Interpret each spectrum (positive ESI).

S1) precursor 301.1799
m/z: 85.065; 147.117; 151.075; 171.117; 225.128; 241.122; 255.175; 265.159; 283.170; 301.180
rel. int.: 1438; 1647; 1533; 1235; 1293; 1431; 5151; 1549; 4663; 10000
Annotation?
Composition C19H25O3+; not identified further. Eluted at 4.0 min.

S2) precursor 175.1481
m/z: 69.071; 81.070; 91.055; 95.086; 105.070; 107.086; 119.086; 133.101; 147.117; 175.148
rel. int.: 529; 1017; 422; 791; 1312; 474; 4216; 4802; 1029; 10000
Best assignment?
Composition C13H19+; not identified further. Eluted at 4.1 min.

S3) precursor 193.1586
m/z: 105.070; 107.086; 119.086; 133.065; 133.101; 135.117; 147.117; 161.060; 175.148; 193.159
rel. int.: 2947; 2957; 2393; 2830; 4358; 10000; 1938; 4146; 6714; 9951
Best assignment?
C13H21O+; most likely C13H20O as [M+H]+. No structure assigned. Eluted at 4.1 min.
Structure candidates for C13H20O [M+H]+, most likely first: CC(=O)CCC1=C(C)C=CCC1(C)C 0.34; none of these 0.66

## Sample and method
MS platform: Q Exactive
Run type: blank
Method: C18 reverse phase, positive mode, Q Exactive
Title: ONR Primary - Stool and Plasma
MassIVE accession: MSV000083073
